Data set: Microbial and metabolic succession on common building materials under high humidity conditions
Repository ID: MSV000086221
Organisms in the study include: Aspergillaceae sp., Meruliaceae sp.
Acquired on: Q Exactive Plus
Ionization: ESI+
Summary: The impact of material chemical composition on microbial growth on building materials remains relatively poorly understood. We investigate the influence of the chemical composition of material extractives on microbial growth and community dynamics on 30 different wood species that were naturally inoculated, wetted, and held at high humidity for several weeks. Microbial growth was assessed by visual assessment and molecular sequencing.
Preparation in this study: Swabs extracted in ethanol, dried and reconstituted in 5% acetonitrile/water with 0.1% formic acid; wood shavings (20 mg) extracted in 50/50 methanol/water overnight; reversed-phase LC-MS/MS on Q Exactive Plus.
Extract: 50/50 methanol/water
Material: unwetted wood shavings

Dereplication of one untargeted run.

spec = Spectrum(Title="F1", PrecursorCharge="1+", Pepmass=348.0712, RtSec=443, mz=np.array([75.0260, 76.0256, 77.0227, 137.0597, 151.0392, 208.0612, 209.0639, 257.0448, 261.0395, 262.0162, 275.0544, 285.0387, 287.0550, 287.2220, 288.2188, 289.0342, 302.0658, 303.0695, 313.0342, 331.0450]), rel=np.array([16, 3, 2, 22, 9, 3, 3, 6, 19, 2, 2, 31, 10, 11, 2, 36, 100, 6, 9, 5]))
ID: The ion is C16H14NO8+. Estimated probability 0.95.
Assigned peaks: 137.0597 C8H9O2+; 151.0392 C8H7O3+; 257.0448 C14H9O5+ (loss of C2H5NO3); 261.0395 C13H9O6+ (loss of C3H5NO2); 285.0387 C15H9O6+ (loss of CH5NO2); 287.0550 C15H11O6+ (loss of CH3NO2); 289.0342 C14H9O7+ (loss of C2H5NO); 302.0658 C15H12NO6+ (loss of CH2O2); 313.0342 C16H9O7+ (loss of H2O + NH3); 331.0450 C16H11O8+ (loss of NH3)

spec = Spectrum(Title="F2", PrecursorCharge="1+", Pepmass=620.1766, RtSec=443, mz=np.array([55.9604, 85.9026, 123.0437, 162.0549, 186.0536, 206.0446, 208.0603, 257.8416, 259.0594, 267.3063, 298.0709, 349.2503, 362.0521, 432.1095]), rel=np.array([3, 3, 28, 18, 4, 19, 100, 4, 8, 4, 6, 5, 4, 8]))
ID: No annotation.

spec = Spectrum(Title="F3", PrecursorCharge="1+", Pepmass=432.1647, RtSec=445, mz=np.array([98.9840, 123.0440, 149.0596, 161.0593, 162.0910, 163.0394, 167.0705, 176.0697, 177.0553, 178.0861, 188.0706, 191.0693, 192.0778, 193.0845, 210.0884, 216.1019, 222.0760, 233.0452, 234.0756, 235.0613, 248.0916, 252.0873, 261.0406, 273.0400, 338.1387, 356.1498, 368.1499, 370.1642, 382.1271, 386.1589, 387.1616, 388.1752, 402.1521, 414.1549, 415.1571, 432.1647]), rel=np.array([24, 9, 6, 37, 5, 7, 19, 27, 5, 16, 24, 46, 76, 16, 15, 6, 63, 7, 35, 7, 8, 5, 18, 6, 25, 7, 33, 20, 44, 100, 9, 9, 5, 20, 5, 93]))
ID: Likely formula C22H25NO8 ([M+H]+, ion C22H26NO8+). Estimated probability 0.94.
Assigned peaks: 123.0440 C7H7O2+; 149.0596 C9H9O2+; 161.0593 C10H9O2+; 162.0910 C10H12NO+; 163.0394 C9H7O3+; 167.0705 C9H11O3+; 176.0697 C10H10NO2+; 177.0553 C10H9O3+; 178.0861 C10H12NO2+; 188.0706 C11H10NO2+; 191.0693 C11H11O3+; 192.0778 C11H12O3+•; 210.0884 C11H14O4+•; 216.1019 C13H14NO2+; 222.0760 C11H12NO4+; 233.0452 C12H9O5+; 234.0756 C12H12NO4+; 248.0916 C13H14NO4+; 252.0873 C12H14NO5+; 273.0400 C14H9O6+; 338.1387 C20H20NO4+ (loss of C2H6O4); 356.1498 C20H22NO5+ (loss of C2H4O3); 368.1499 C21H22NO5+ (loss of CH2O2 + H2O); 370.1642 C21H24NO5+ (loss of CH2O3); 382.1271 C21H20NO6+ (loss of CH6O2); 386.1589 C21H24NO6+ (loss of CH2O2); 388.1752 C21H26NO6+ (loss of CO2); 414.1549 C22H24NO7+ (loss of H2O); 432.1647 C22H26NO8+ (precursor)

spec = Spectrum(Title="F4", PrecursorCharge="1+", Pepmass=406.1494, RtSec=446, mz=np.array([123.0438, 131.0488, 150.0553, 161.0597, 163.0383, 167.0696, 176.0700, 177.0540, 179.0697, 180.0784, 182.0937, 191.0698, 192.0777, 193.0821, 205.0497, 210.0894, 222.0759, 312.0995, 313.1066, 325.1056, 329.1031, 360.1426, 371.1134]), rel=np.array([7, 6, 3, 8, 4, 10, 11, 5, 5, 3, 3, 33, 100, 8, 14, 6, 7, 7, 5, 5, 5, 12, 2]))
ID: The ion is C20H24NO8+. Likely class: Benzodioxanes. Estimated probability 1.00.
Assigned peaks: 123.0438 C7H7O2+; 131.0488 C9H7O+; 161.0597 C10H9O2+; 163.0383 C9H7O3+; 167.0696 C9H11O3+; 176.0700 C10H10NO2+; 177.0540 C10H9O3+; 179.0697 C10H11O3+; 191.0698 C11H11O3+; 192.0777 C11H12O3+•; 205.0497 C11H9O4+; 222.0759 C11H12NO4+; 313.1066 C18H17O5+ (loss of C2H7NO3); 325.1056 C19H17O5+ (loss of CH7NO3); 329.1031 C18H17O6+ (loss of C2H7NO2); 360.1426 C19H22NO6+ (loss of CH2O2)

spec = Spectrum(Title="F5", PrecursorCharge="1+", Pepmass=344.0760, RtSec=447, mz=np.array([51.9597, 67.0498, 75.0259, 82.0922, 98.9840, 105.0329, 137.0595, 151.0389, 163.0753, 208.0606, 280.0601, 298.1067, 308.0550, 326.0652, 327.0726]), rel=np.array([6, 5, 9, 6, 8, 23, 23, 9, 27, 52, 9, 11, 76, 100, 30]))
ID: Likely formula C17H13NO7 ([M+H]+, ion C17H14NO7+). Estimated probability 0.88.
Assigned peaks: 105.0329 C7H5O+; 137.0595 C8H9O2+; 151.0389 C8H7O3+; 208.0606 C10H10NO4+; 280.0601 C16H10NO4+ (loss of CH2O2 + H2O); 308.0550 C17H10NO5+ (loss of 2 H2O); 326.0652 C17H12NO6+ (loss of H2O); 327.0726 C17H13NO6+•

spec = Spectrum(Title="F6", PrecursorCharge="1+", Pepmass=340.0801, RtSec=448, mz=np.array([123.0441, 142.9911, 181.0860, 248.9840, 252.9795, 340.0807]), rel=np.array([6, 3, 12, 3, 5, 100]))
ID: Unknown.

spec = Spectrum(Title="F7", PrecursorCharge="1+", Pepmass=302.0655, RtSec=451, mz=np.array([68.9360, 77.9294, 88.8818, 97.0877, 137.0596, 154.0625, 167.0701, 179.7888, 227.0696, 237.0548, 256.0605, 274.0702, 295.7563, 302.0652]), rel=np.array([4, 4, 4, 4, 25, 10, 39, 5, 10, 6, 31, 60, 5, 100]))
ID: Best ion formula, uncertain: C15H12NO6+. Estimated probability 0.88.
Assigned peaks: 227.0696 C14H11O3+ (loss of CHNO3); 256.0605 C14H10NO4+ (loss of CH2O2); 274.0702 C14H12NO5+ (loss of CO); 302.0652 C15H12NO6+ (precursor)

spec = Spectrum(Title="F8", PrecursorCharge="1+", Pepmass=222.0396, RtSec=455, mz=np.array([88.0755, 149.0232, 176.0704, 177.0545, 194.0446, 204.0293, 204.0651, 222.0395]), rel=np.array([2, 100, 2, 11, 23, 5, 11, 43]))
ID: The ion is C10H8NO5+. Estimated probability 0.91.
Candidates, with the chance of each: DCPG, NC(C(=O)O)c1ccc(C(=O)O)c(C(=O)O)c1 as [M+H-H2O]+, p=0.30; COC1=Cc2c([nH]c(C(=O)O)cc2=O)C1=O as [M+H]+, p=0.14; other, p=0.56
Assigned peaks: 149.0232 C8H5O3+ (loss of C2H3NO2); 194.0446 C9H8NO4+ (loss of CO); 204.0293 C10H6NO4+ (loss of H2O); 222.0395 C10H8NO5+ (precursor)

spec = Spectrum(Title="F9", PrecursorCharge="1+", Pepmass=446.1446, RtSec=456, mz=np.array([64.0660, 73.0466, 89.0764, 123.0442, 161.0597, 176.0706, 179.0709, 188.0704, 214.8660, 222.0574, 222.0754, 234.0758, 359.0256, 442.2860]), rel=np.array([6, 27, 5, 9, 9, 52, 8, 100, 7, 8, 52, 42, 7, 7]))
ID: Best ion formula, uncertain: C22H24NO9+. Estimated probability 0.57.
Assigned peaks: 123.0442 C7H7O2+; 161.0597 C10H9O2+; 176.0706 C10H10NO2+; 179.0709 C10H11O3+; 188.0704 C11H10NO2+; 222.0754 C11H12NO4+; 234.0758 C12H12NO4+

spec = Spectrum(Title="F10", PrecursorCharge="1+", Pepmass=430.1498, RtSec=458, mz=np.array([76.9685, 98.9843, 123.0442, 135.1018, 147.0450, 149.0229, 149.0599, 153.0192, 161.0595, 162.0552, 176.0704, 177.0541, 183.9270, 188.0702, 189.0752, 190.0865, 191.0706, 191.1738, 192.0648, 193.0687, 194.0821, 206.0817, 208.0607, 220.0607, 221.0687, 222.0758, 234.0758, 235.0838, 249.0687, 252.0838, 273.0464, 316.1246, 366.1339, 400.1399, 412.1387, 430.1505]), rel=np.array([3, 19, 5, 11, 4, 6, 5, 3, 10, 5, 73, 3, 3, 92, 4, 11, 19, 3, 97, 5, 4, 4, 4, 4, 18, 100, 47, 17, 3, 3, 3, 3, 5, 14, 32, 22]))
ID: Best ion formula, uncertain: C22H24NO8+. Estimated probability 0.88.
Assigned peaks: 123.0442 C7H7O2+; 135.1018 C6H15O3+; 149.0229 C8H5O3+; 149.0599 C9H9O2+; 161.0595 C10H9O2+; 162.0552 C9H8NO2+; 176.0704 C10H10NO2+; 188.0702 C11H10NO2+; 190.0865 C11H12NO2+; 191.0706 C11H11O3+; 192.0648 C10H10NO3+; 208.0607 C10H10NO4+; 220.0607 C11H10NO4+; 221.0687 C11H11NO4+•; 222.0758 C11H12NO4+; 234.0758 C12H12NO4+; 235.0838 C12H13NO4+•; 366.1339 C21H20NO5+ (loss of CH2O2 + H2O); 400.1399 C21H22NO7+ (loss of CH2O); 412.1387 C22H22NO7+ (loss of H2O); 430.1505 C22H24NO8+ (precursor)

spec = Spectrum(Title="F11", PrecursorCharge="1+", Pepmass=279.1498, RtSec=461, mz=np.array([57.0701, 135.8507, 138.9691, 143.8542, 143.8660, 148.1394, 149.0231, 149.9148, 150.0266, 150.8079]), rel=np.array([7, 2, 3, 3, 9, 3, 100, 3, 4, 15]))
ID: Not annotated.

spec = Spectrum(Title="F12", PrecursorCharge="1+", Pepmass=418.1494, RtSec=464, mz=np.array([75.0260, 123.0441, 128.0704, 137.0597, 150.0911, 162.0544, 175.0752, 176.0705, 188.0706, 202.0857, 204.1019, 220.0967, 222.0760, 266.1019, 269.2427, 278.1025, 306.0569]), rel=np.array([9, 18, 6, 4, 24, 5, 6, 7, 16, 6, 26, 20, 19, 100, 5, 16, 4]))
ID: The ion is C21H24NO8+. Likely class: Flavonoids. Estimated probability 0.96.
Assigned peaks: 123.0441 C7H7O2+; 128.0704 C6H10NO2+; 137.0597 C8H9O2+; 150.0911 C9H12NO+; 162.0544 C9H8NO2+; 175.0752 C11H11O2+; 176.0705 C10H10NO2+; 188.0706 C11H10NO2+; 202.0857 C12H12NO2+; 204.1019 C12H14NO2+; 220.0967 C12H14NO3+; 222.0760 C11H12NO4+; 266.1019 C13H16NO5+; 278.1025 C14H16NO5+
